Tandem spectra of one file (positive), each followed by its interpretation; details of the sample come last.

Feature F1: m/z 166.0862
Abundant [above 30% of base peak]	166.0863 [precursor]
Less abundant [5-30%]	148.0756 [C9H10NO+]; 120.0807 [C8H10N+]; 85.0648 [C5H9O+]; 149.1073; 123.0440 [C7H7O2+]
Low abundance [below 5%]	72.0811; 149.0709; 121.0758; 138.0914 [C8H12NO+]; 107.0604; 103.0388; 108.0806 [C7H10N+]; 150.0912
Interpretation: Composition C9H12NO2+; not identified further. Retention time: 0.3 min.

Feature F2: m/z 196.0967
Abundant [above 30% of base peak]	196.0965 [precursor]; 96.0444 [C5H6NO+]; 101.0597 [C5H9O2+]
Less abundant [5-30%]	55.0547 [C4H7+]; 72.0811 [C4H10N+]; 95.0603; 179.1177; 83.0492 [C5H7O+]; 178.0858 [C10H12NO2+]; 172.9525; 59.0496 [C3H7O+]; 134.0963 [C9H12N+]; 136.0761 [C8H10NO+]; 70.0653 [C4H8N+]
Interpretation: Composition C10H14NO3+; not identified further. Retention time: 0.4 min.

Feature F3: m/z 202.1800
Abundant [above 30% of base peak]	202.1801 [precursor]; 102.0913 [C5H12NO+]
Less abundant [5-30%]	62.0604 [C2H8NO+]
Low abundance [below 5%]	85.0648 [C5H9O+]; 84.0809 [C5H10N+ tetrahydropyridinium (piperidine type)]; 144.1022; 72.0810; 123.1167 [C9H15+]; 146.1171 [C7H16NO2+]; 100.0757; 70.0654; 186.1128; 57.0703 [C4H9+]; 103.0947
Interpretation: Putatively 4-Hydroxy-1-(2-hydroxyethyl)-2,2,6,6-tetramethylpiperidine (C11H23NO2, [M+H]+): CC1(C)CC(O)CC(C)(C)N1CCO Stereochemistry is not determined. Retention time: 0.4 min.

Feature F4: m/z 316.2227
Abundant [above 30% of base peak]	228.1231 [C11H18NO4+]
Less abundant [5-30%]	316.2216 [precursor]; 72.0811 [C4H10N+]; 99.0916 [C5H11N2+]; 202.1076 [C9H16NO4+]; 101.0597 [C5H9O2+]; 155.1179 [C8H15N2O+]; 298.2113
Low abundance [below 5%]	229.1270; 100.0755 [C5H10NO+]; 84.0809 [C5H10N+]; 128.0706 [C6H10NO2+]; 138.0916 [C8H12NO+]; 210.1124
Interpretation: Likely formula C15H29N3O4 ([M+H]+, ion C15H30N3O4+). Retention time: 0.4 min.
Candidates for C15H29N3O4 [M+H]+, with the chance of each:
NCCCCNCCCNC(=O)CC1CCC(CC(=O)O)O1 (in silico) 0.11
NCCCCNCCCNC(=O)C(=O)CCCCCC(=O)O (in silico) 0.03
other 0.86

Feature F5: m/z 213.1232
Abundant [above 30% of base peak]	213.1234 [precursor]; 70.0655 [C4H8N+]
Less abundant [5-30%]	195.1128 [C10H15N2O2+]; 116.0706 [C5H10NO2+]; 177.1021 [C10H13N2O+]; 113.0710 [C5H9N2O+]; 72.0811 [C4H10N+]; 95.0605 [C5H7N2+]; 84.0809 [C5H10N+]; 101.0598 [C5H9O2+]
Low abundance [below 5%]	196.0964 [C10H14NO3+]; 84.9598; 149.1075; 153.1025
Interpretation: Composition C10H17N2O3+; not identified further. Retention time: 0.4 min.

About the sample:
Sample origin: Homo sapiens
Instrument: Q Exactive
Sample: extract: 80% methanol; time: 10:00 h; material: saliva
Dataset: SEED - Saliva Dataset
MassIVE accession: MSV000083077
